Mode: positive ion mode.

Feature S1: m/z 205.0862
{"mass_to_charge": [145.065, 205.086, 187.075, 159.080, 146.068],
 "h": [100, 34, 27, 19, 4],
 "annotation": ["C10H9O+ (C2H4O2 lost)", "precursor", "C12H11O2+ (H2O lost)", "C11H11O+ (CH2O2 lost)", ""]}
Result: Composition C12H13O3+; not identified further. (p = 1.00). Retention time: 3.3 min.

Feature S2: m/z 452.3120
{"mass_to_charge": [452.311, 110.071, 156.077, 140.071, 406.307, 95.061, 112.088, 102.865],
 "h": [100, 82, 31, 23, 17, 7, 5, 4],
 "annotation": ["precursor", "C5H8N3+", "C6H10N3O2+", "C7H10NO2+", "C23H40N3O3+ (CH2O2 lost)", "C5H7N2+", "", ""]}
Result: Likely formula C24H41N3O5 ([M+H]+, ion C24H42N3O5+). (p = 0.75). Retention time: 4.0 min.
Structure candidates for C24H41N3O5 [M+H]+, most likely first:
- O=C(O)CCCCCCCCCCCCCCCCC(=O)NC(Cc1cnc[nH]1)C(=O)O (in silico) (0.22)
- none of these (0.78)

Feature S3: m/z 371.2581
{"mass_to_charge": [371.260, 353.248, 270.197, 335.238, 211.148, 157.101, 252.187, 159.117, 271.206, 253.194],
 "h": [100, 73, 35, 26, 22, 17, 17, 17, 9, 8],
 "annotation": ["precursor", "C24H33O2+ (H2O lost)", "C19H26O+•", "C24H31O+ (2 H2O lost)", "C16H19+", "C12H13+", "C19H24+•", "C12H15+", "C19H27O+", ""]}
Result: Composition C24H35O3+; not identified further. Class: Steroids and steroid derivatives. (p = 0.99). Retention time: 4.1 min.

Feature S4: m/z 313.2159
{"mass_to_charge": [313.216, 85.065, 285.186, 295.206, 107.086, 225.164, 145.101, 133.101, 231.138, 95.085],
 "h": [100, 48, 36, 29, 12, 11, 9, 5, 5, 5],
 "annotation": ["precursor", "C5H9O+", "C19H25O2+ (C2H4 lost)", "C21H27O+ (H2O lost)", "C8H11+", "C17H21+ (C4H8O2 lost)", "C11H13+", "C10H13+", "C15H19O2+ (C6H10 lost)", "C7H11+"]}
Result: Composition C21H29O2+; not identified further. Class: Steroids and steroid derivatives. (p = 1.00). Retention time: 3.6 min.

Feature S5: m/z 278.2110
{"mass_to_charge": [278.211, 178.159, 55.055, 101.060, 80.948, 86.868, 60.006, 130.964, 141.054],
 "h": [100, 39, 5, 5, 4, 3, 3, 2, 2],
 "annotation": ["precursor", "C12H20N+", "C4H7+", "C5H9O2+", "", "", "", "", ""]}
Result: Composition C17H28NO2+; not identified further. (p = 1.00). Retention time: 3.5 min.

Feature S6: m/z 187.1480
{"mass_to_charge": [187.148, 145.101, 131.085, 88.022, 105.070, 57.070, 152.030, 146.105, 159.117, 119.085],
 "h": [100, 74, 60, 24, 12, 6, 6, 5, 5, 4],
 "annotation": ["precursor", "C11H13+ (C3H6 lost)", "C10H11+ (C4H8 lost)", "", "C8H9+ (C6H10 lost)", "C4H9+", "", "", "C12H15+ (C2H4 lost)", "C9H11+ (C5H8 lost)"]}
Result: Composition C14H19+; not identified further. (p = 1.00). Retention time: 3.0 min.

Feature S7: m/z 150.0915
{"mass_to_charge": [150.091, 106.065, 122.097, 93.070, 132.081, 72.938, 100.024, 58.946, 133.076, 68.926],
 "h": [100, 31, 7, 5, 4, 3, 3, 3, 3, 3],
 "annotation": ["precursor", "C7H8N+ (C2H4O lost)", "C8H12N+ (CO lost)", "C7H9+ (C2H3NO lost)", "C9H10N+ (H2O lost)", "", "", "", "", ""]}
Result: Composition C9H12NO+; not identified further. (p = 0.99). Retention time: 3.2 min.
Structure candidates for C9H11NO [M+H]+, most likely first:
- 4-(Dimethylamino)benzaldehyde, CN(C)c1ccc(C=O)cc1 (0.20)
- 6-(ethenoxymethyl)-3H-azepine, C=COCC1=CN=CCC=C1 (0.03)
- none of these (0.77)

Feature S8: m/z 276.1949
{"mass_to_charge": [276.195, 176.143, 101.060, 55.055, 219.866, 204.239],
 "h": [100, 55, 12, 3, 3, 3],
 "annotation": ["precursor", "C12H18N+", "C5H9O2+", "C4H7+", "", ""]}
Result: Composition C17H26NO2+; not identified further. (p = 0.99). Retention time: 3.5 min.

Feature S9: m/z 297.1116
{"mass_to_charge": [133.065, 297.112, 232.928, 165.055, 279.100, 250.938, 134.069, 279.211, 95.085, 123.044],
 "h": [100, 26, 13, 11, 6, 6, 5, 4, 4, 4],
 "annotation": ["C9H9O+", "precursor", "", "C9H9O3+", "", "", "", "", "", ""]}
Result: Composition C18H17O4+; not identified further. (p = 1.00). Retention time: 3.6 min.

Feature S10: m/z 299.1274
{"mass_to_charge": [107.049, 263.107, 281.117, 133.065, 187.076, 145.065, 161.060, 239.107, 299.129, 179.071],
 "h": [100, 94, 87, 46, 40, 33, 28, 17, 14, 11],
 "annotation": ["C7H7O+ (*Cc1cccc(O)c1)", "C18H15O2+ (2 H2O lost)", "C18H17O3+ (H2O lost)", "C9H9O+", "C12H11O2+", "C10H9O+", "C10H9O2+", "C16H15O2+ (C2H4O2 lost)", "precursor", "C10H11O3+"]}
Result: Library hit: Enterolactone; C18H18O4; [M+H]+; c1ccc(CC2C(=O)OCC2Cc2cccc(O)c2)cc1O. Retention time: 3.2 min.

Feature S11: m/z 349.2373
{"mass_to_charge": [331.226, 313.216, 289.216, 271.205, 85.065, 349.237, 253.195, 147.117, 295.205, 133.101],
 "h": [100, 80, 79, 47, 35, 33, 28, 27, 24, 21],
 "annotation": ["C21H31O3+ (H2O lost)", "C21H29O2+ (2 H2O lost)", "C19H29O2+ (C2H4O2 lost)", "C19H27O+ (C2H6O3 lost)", "C5H9O+", "precursor", "C19H25+ (C2H8O4 lost)", "C11H15+", "C21H27O+ (3 H2O lost)", "C10H13+"]}
Result: Likely formula C21H32O4 ([M+H]+, ion C21H33O4+). Class: Steroids and steroid derivatives. (p = 0.94). Retention time: 4.1 min.
Structure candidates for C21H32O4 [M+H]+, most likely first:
- CC(=O)C1(O)CCC2C3CCC4CC(O)CCC4(C)C3C(=O)CC21C (0.35)
- CC(=O)C1CCC2C3CCC4CC(O)C(O)CC4(C)C3C(=O)CC12C (0.09)
- Alfadolone, CC12CC(=O)C3C(CCC4CC(O)CCC43C)C1CCC2C(=O)CO (0.08)
- CC(=O)C1CCC2C3CCC4CC(=O)C(O)(O)CC4(C)C3CCC12C (0.04)
- CC(=O)C1CCC2C3CCC4CC5(O)CCC4(C)C3(O5)C(O)CC12C (0.03)
- none of these (0.41)

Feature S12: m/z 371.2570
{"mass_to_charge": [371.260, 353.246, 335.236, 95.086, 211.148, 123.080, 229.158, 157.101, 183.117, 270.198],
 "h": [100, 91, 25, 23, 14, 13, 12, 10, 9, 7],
 "annotation": ["precursor", "C24H33O2+ (H2O lost)", "C24H31O+ (2 H2O lost)", "C7H11+", "C16H19+", "C8H11O+", "C16H21O+", "C12H13+", "C14H15+", ""]}
Result: Composition C24H35O3+; not identified further. Class: Steroids and steroid derivatives. (p = 1.00). Retention time: 3.6 min.

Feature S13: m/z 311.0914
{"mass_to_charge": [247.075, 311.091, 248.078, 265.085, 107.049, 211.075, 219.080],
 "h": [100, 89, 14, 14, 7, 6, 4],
 "annotation": ["C17H11O2+ (CH2O2 + H2O lost)", "precursor", "", "C17H13O3+ (CH2O2 lost)", "C7H7O+", "C14H11O2+", "C16H11O+ (C2H4O4 lost)"]}
Result: Likely formula C18H14O5 ([M+H]+, ion C18H15O5+). (p = 0.97). Retention time: 3.2 min.

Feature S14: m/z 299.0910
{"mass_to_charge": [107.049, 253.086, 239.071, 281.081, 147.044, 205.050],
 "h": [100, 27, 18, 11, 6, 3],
 "annotation": ["C7H7O+", "C16H13O3+ (CH2O2 lost)", "C15H11O3+ (C2H4O2 lost)", "C17H13O4+ (H2O lost)", "C9H7O2+", ""]}
Result: Composition C17H15O5+; not identified further. (p = 1.00). Retention time: 3.5 min.

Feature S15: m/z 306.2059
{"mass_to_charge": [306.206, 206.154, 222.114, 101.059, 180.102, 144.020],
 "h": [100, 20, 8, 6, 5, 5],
 "annotation": ["precursor", "C13H20NO+", "", "C5H9O2+", "C10H14NO2+", ""]}
Result: Composition C18H28NO3+; not identified further. (p = 0.98). Retention time: 3.0 min.

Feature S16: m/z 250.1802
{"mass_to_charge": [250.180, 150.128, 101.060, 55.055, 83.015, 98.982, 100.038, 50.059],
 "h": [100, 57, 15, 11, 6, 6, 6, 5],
 "annotation": ["precursor", "C10H16N+", "C5H9O2+", "C4H7+", "", "", "", ""]}
Result: Composition C15H24NO2+; not identified further. (p = 1.00). Retention time: 3.1 min.

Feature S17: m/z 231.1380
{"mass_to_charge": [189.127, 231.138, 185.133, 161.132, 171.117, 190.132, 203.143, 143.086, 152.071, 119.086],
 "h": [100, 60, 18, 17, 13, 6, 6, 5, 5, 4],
 "annotation": ["C13H17O+ (C2H2O lost)", "precursor", "C14H17+ (CH2O2 lost)", "C12H17+ (C3H2O2 lost)", "C13H15+ (C2H4O2 lost)", "", "C14H19O+ (CO lost)", "C11H11+ (C4H8O2 lost)", "", "C9H11+"]}
Result: Composition C15H19O2+; not identified further. (p = 1.00). Retention time: 3.0 min.

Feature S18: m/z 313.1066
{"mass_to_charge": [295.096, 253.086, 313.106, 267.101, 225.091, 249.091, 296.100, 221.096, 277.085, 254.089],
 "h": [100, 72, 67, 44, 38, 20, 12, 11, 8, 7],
 "annotation": ["C18H15O4+ (H2O lost)", "C16H13O3+ (C2H4O2 lost)", "precursor", "C17H15O3+ (CH2O2 lost)", "C15H13O2+ (C3H4O3 lost)", "C17H13O2+ (CH2O2 + H2O lost)", "", "C16H13O+ (C2H4O4 lost)", "C18H13O3+ (2 H2O lost)", ""]}
Result: Likely formula C18H16O5 ([M+H]+, ion C18H17O5+). (p = 0.90). Retention time: 3.4 min.

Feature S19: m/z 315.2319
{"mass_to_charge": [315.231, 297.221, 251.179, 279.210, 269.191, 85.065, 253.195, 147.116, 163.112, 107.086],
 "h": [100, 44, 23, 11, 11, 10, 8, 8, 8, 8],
 "annotation": ["precursor", "C21H29O+ (H2O lost)", "C19H23+ (C2H8O2 lost)", "", "C19H25O+ (C2H6O lost)", "C5H9O+", "C19H25+ (C2H6O2 lost)", "C11H15+", "C11H15O+", "C8H11+"]}
Result: Composition C21H31O2+; not identified further. Class: Steroids and steroid derivatives. (p = 0.99). Retention time: 3.3 min.

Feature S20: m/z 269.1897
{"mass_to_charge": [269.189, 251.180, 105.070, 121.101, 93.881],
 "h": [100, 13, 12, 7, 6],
 "annotation": ["precursor", "C19H23+ (H2O lost)", "C8H9+", "C9H13+", ""]}
Result: Composition C19H25O+; not identified further. (p = 0.99). Retention time: 3.5 min.
Structure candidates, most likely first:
- 6-Dehydrotestosterone, CC12CCC(=O)C=C1C=CC1C2CCC2(C)C(O)CCC12 as [M+H-H2O]+ (0.25)
- C=C1C2CCC(C(=O)CCc3ccccc3)(C2)C1(C)C as [M+H]+ (0.05)
- none of these (0.70)

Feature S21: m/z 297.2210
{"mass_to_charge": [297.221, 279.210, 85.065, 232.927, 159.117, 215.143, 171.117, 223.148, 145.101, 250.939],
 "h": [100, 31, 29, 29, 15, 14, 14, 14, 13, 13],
 "annotation": ["precursor", "C21H27+ (H2O lost)", "C5H9O+", "", "C12H15+", "C15H19O+ (C6H10 lost)", "C13H15+", "C17H19+ (C4H10O lost)", "C11H13+", ""]}
Result: Composition C21H29O+; not identified further. Class: Steroids and steroid derivatives. (p = 0.96). Retention time: 3.3 min.
Structure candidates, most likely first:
- 7-Dehydropregnenolone, CC(=O)C1CCC2C3=CC=C4CC(O)CCC4(C)C3CCC12C as [M+H-H2O]+ (0.26)
- CC(=O)C1CCC2C3=CC=C4C=CCCC4(C)C3CCC12C as [M+H]+ (0.18)
- none of these (0.56)

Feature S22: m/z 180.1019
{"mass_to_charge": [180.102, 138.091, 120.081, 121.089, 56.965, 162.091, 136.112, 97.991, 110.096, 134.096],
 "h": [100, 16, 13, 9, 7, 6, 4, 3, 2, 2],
 "annotation": ["precursor", "C8H12NO+ (C2H2O lost)", "C8H10N+ (C2H4O2 lost)", "C8H11N+•", "", "C10H12NO+ (H2O lost)", "C9H14N+ (CO2 lost)", "", "C7H12N+ (C3H2O2 lost)", "C9H12N+ (CH2O2 lost)"]}
Result: Composition C10H14NO2+; not identified further. (p = 0.99). Retention time: 3.3 min.

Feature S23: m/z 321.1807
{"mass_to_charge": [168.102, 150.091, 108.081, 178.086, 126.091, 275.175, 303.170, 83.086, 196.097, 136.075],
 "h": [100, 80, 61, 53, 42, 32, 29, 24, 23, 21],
 "annotation": ["C9H14NO2+", "C9H12NO+", "C7H10N+", "C10H12NO2+", "C7H12NO+", "C16H23N2O2+ (CH2O2 lost)", "C17H23N2O3+ (H2O lost)", "C6H11+", "C10H14NO3+", "C8H10NO+"]}
Result: Likely formula C17H24N2O4 ([M+H]+, ion C17H25N2O4+). (p = 0.92). Retention time: 3.7 min.

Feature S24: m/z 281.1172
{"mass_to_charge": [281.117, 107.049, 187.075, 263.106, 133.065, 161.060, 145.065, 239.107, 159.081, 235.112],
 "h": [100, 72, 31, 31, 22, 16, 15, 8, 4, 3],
 "annotation": ["precursor", "C7H7O+", "C12H11O2+ (C6H6O lost)", "C18H15O2+ (H2O lost)", "C9H9O+", "C10H9O2+", "C10H9O+", "C16H15O2+ (C2H2O lost)", "C11H11O+", "C17H15O+ (CH2O2 lost)"]}
Result: Composition C18H17O3+; not identified further. (p = 1.00). Retention time: 3.3 min.

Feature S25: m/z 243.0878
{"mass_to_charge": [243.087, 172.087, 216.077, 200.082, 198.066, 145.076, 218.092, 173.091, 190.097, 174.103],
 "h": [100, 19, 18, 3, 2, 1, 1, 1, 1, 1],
 "annotation": ["precursor", "C10H10N3+ (C2HNO2 lost)", "C11H10N3O2+ (HCN lost)", "C11H10N3O+ (HNCO lost)", "C11H8N3O+ (CH3NO lost)", "", "", "", "", ""]}
Result: Level 2: lumichrome | C12H10N4O2 | [M+H]+ | Cc1cc2nc3nc(O)nc(O)c3nc2cc1C. Compound class: Organoheterocyclic compounds / Pteridines and derivatives. Retention time: 3.2 min.

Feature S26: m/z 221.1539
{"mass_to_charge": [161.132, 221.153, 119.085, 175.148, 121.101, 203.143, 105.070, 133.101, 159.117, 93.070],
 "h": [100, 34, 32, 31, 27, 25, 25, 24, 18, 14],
 "annotation": ["C12H17+ (C2H4O2 lost)", "precursor", "C9H11+", "C13H19+ (CH2O2 lost)", "C9H13+", "C14H19O+ (H2O lost)", "C8H9+", "C10H13+ (C4H8O2 lost)", "C12H15+ (C2H6O2 lost)", "C7H9+"]}
Result: Likely formula C14H20O2 ([M+H]+, ion C14H21O2+). (p = 0.85). Retention time: 2.9 min.

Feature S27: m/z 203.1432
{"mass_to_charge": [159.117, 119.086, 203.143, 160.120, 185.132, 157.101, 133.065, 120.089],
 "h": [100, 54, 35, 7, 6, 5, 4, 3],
 "annotation": ["C12H15+ (C2H4O lost)", "C9H11+ (C5H8O lost)", "precursor", "", "C14H17+ (H2O lost)", "C12H13+ (C2H6O lost)", "C9H9O+ (C5H10 lost)", ""]}
Result: Composition C14H19O+; not identified further. Possibly formed in the source. (p = 0.99). Retention time: 2.9 min.

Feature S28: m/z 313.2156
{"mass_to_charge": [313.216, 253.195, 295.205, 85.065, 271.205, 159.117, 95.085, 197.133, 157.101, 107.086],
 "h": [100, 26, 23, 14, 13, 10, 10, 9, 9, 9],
 "annotation": ["precursor", "C19H25+ (C2H4O2 lost)", "C21H27O+ (H2O lost)", "C5H9O+", "C19H27O+ (C2H2O lost)", "C12H15+", "C7H11+", "C15H17+", "C12H13+", "C8H11+"]}
Result: Composition C21H29O2+; not identified further. (p = 1.00). Retention time: 4.1 min.

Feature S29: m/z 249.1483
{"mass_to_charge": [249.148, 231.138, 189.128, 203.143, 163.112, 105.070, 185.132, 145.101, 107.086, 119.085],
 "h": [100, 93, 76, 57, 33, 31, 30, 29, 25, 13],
 "annotation": ["precursor", "C15H19O2+ (H2O lost)", "C13H17O+ (C2H4O2 lost)", "C14H19O+ (CH2O2 lost)", "C11H15O+ (C4H6O2 lost)", "C8H9+", "C14H17+ (CH2O2 + H2O lost)", "C11H13+", "C8H11+", "C9H11+"]}
Result: Composition C15H21O3+; not identified further. (p = 1.00). Retention time: 3.0 min.

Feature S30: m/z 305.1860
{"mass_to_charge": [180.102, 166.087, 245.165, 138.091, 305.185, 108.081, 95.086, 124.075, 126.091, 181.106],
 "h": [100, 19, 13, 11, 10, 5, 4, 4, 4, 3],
 "annotation": ["C10H14NO2+", "C9H12NO2+", "C15H21N2O+ (C2H4O2 lost)", "C8H12NO+", "precursor", "C7H10N+", "C7H11+", "", "", ""]}
Result: Composition C17H25N2O3+; not identified further. (p = 0.98). Retention time: 3.4 min.

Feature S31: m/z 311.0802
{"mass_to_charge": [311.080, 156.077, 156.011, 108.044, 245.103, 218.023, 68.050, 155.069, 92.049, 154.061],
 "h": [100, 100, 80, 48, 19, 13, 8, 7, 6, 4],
 "annotation": ["precursor", "C6H10N3O2+", "C6H6NO2S+", "C6H6NO+", "C12H13N4O2+ (H2O2S lost)", "C6H8N3O4S+ (C6H7N lost)", "", "", "C6H6N+", "C6H8N3O2+"]}
Result: Level 2: Sulfadimethoxine | C12H14N4O4S | [M+H]+ | COc1cc(NS(=O)(=O)c2ccc(N)cc2)nc(OC)n1 Could also be Sulfadoxine (COc1ncnc(NS(=O)(=O)c2ccc(N)cc2)c1OC). Retention time: 3.6 min.

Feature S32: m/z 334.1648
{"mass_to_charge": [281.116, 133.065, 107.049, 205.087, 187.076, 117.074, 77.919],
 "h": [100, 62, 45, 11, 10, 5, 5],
 "annotation": ["C18H17O3+ (2 H2O + NH3 lost)", "C9H9O+", "C7H7O+", "C12H13O3+", "C12H11O2+", "", ""]}
Result: Composition C18H24NO5+; not identified further. (p = 1.00). Retention time: 3.2 min.

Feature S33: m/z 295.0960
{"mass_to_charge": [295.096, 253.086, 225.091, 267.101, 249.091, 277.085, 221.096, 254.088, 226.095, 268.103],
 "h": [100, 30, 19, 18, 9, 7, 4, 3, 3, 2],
 "annotation": ["precursor", "C16H13O3+ (C2H2O lost)", "C15H13O2+ (C3H2O2 lost)", "C17H15O3+ (CO lost)", "C17H13O2+ (CH2O2 lost)", "C18H13O3+ (H2O lost)", "C16H13O+ (C2H2O3 lost)", "", "", ""]}
Result: Composition C18H15O4+; not identified further. (p = 1.00). Retention time: 3.4 min.

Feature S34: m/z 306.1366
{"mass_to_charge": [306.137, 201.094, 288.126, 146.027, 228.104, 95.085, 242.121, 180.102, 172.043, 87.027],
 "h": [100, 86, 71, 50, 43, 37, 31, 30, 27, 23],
 "annotation": ["precursor", "C10H17O2S+", "C13H22NO4S+ (H2O lost)", "C5H8NO2S+", "C11H18NO2S+ (C2H6O3 lost)", "C7H11+", "C12H20NO2S+ (CH2O2 + H2O lost)", "C10H14NO2+", "C7H10NO2S+", "C4H7S+"]}
Result: Likely formula C13H23NO5S ([M+H]+, ion C13H24NO5S+). Class: Carboxylic acids and derivatives. (p = 0.99). Retention time: 3.1 min.

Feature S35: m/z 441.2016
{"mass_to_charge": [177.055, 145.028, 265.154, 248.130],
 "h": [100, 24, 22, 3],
 "annotation": ["C10H9O3+ feruloyl acylium", "C9H5O2+", "C14H21N2O3+ (*NCCCCNC(=O)C=Cc1ccc(O)c(OC)c1)", ""]}
Result: [M+H]+ of C24H28N2O6: Diferuloyl putrescine, COc1cc(C=CC(=O)NCCCCNC(=O)C=Cc2ccc(O)c(OC)c2)ccc1O. (p = 0.94). Retention time: 3.8 min.
Structure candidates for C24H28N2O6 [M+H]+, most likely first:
- Diferuloyl putrescine, COc1cc(C=CC(=O)NCCCCNC(=O)C=Cc2ccc(O)c(OC)c2)ccc1O (0.94)
- none of these (0.06)

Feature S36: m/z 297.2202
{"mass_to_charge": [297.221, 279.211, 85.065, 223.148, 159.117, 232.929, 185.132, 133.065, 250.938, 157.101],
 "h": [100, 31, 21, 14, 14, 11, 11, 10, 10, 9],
 "annotation": ["precursor", "C21H27+ (H2O lost)", "C5H9O+", "C17H19+ (C4H10O lost)", "C12H15+", "", "C14H17+", "C9H9O+", "", "C12H13+"]}
Result: Composition C21H29O+; not identified further. (p = 0.96). Retention time: 3.6 min.

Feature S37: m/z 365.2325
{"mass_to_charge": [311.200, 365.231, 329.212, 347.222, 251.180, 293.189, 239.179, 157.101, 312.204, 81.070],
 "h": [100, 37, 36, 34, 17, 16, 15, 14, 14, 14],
 "annotation": ["C21H27O2+ (3 H2O lost)", "precursor", "C21H29O3+ (2 H2O lost)", "C21H31O4+ (H2O lost)", "C19H23+", "C21H25O+ (H8O4 lost)", "C18H23+", "C12H13+", "", "C6H9+"]}
Result: Likely formula C21H32O5 ([M+H]+, ion C21H33O5+). (p = 0.84). Retention time: 3.0 min.
Structure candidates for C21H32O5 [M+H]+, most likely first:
- 3a,11b,21-Trihydroxy-20-oxo-5b-pregnan-18-al, CC12CCC(O)CC1CCC1C2C(O)CC2(C=O)C(C(=O)CO)CCC12 (0.27)
- Tetrahydrocortisone, CC12CCC(O)CC1CCC1C2C(=O)CC2(C)C1CCC2(O)C(=O)CO (0.16)
- Tetrahydroaldosterone, CC12CCC(O)CC1CCC1C2C2CC3(C(O)O2)C(C(=O)CO)CCC13 (0.05)
- none of these (0.52)

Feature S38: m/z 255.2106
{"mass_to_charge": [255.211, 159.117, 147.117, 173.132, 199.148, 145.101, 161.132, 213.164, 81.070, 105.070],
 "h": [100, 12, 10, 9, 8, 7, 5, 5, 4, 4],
 "annotation": ["precursor", "C12H15+ (C7H12 lost)", "C11H15+", "C13H17+ (C6H10 lost)", "C15H19+ (C4H8 lost)", "C11H13+", "C12H17+ (C7H10 lost)", "C16H21+ (C3H6 lost)", "C6H9+", "C8H9+"]}
Result: Composition C19H27+; not identified further. Class: Steroids and steroid derivatives. (p = 1.00). Retention time: 4.0 min.

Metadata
Source: Rattus norvegicus
MS platform: Q Exactive
Study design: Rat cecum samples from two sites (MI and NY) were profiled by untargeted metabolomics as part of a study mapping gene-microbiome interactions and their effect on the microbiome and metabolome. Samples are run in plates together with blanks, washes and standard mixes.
Material: cecum
Extract: 50% MeOH
Setting: site MI
Method: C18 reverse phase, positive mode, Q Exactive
Study: CMI - SEED - Cecum Metabolomics
Tags: rat, cecum, SEED, CMI
